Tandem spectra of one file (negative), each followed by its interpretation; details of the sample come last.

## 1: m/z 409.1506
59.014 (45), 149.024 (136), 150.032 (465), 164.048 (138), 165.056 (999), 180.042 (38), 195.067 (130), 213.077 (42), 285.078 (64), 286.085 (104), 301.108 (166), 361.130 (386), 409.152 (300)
Likely formula C20H26O9 ([M-H]-, ion C20H25O9-). Confidence 0.99. Collision energy 27.5.
Chance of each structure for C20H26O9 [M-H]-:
- 0.49 COc1cc(C(O)C(CO)Oc2ccc(C(O)C(O)CO)cc2OC)ccc1O
- 0.51 other
Annotated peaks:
- 59.014 C2H3O2-
- 149.024 C8H5O3-
- 150.032 C8H6O3-•
- 164.048 C9H8O3-•
- 165.056 C9H9O3-
- 195.067 C10H11O4-
- 213.077 C10H13O5- (C10H12O4 lost)
- 286.085 C16H14O5-•
- 301.108 C17H17O5- (C3H8O4 lost)
- 361.130 C19H21O7- (CH4O2 lost)
- 409.152 C20H25O9- (precursor)

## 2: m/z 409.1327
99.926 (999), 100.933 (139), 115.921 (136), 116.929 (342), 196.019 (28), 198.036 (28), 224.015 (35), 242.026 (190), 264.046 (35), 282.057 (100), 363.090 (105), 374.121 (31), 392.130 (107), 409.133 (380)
Not annotated. Collision energy 27.5.

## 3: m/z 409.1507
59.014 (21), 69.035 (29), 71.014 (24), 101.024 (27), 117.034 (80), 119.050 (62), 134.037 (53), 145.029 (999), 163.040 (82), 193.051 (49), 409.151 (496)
Likely formula C20H26O9 ([M-H]-, ion C20H25O9-). Confidence 0.99. Collision energy 27.5.
Annotated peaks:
- 117.034 C8H5O-
- 119.050 C8H7O-
- 145.029 C9H5O2-
- 163.040 C9H7O3-
- 193.051 C10H9O4-
- 409.151 C20H25O9- (precursor)

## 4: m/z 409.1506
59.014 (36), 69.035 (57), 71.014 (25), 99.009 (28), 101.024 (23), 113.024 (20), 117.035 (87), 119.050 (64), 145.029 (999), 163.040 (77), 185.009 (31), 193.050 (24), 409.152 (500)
Likely formula C20H26O9 ([M-H]-, ion C20H25O9-). Confidence 0.99. Collision energy 27.5.
Annotated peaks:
- 69.035 C4H5O-
- 117.035 C8H5O-
- 119.050 C8H7O-
- 145.029 C9H5O2-
- 163.040 C9H7O3-
- 409.152 C20H25O9- (precursor)

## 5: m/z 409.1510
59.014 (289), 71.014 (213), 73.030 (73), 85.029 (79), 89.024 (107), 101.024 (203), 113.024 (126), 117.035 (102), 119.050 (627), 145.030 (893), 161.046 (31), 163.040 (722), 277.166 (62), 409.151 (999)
Likely formula C20H26O9 ([M-H]-, ion C20H25O9-). Confidence 0.96. Collision energy 27.5.
Annotated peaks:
- 59.014 C2H3O2-
- 71.014 C3H3O2-
- 73.030 C3H5O2-
- 85.029 C4H5O2-
- 89.024 C3H5O3-
- 101.024 C4H5O3-
- 113.024 C5H5O3-
- 117.035 C8H5O-
- 119.050 C8H7O-
- 145.030 C9H5O2-
- 163.040 C9H7O3-
- 409.151 C20H25O9- (precursor)

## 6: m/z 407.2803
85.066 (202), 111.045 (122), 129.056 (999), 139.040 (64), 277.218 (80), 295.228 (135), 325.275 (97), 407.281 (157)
Ion formula C24H39O5-; adduct and structure open. Confidence 0.99. Collision energy 27.5.
Annotated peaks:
- 85.066 C5H9O-
- 111.045 C6H7O2-
- 129.056 C6H9O3-
- 139.040 C7H7O3-
- 277.218 C18H29O2- (C6H10O3 lost)
- 295.228 C18H31O3- (C6H8O2 lost)
- 325.275 C20H37O3- (C4H2O2 lost)
- 407.281 C24H39O5- (precursor)

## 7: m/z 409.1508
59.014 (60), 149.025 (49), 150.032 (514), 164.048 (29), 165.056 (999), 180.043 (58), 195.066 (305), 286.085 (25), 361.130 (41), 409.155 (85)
Likely formula C20H26O9 ([M-H]-, ion C20H25O9-). Confidence 0.98. Collision energy 27.5.
Chance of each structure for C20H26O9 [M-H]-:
- 0.49 COc1cc(C(O)C(CO)Oc2ccc(C(O)C(O)CO)cc2OC)ccc1O
- 0.51 other
Annotated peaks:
- 59.014 C2H3O2-
- 149.025 C8H5O3-
- 150.032 C8H6O3-•
- 165.056 C9H9O3-
- 195.066 C10H11O4-
- 361.130 C19H21O7- (CH4O2 lost)
- 409.155 C20H25O9- (precursor)

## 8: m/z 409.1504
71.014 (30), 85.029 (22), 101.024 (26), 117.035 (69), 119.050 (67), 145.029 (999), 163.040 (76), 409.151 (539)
Likely formula C20H26O9 ([M-H]-, ion C20H25O9-). Confidence 0.99. Collision energy 27.5.
Annotated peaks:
- 117.035 C8H5O-
- 119.050 C8H7O-
- 145.029 C9H5O2-
- 163.040 C9H7O3-
- 409.151 C20H25O9- (precursor)

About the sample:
Species named by the depositors: Coptis chinensis
Mass spectrometer: Q Exactive
Data set: Reference metabolome of Coptis chinensis, several tissues, redundant spectra removed
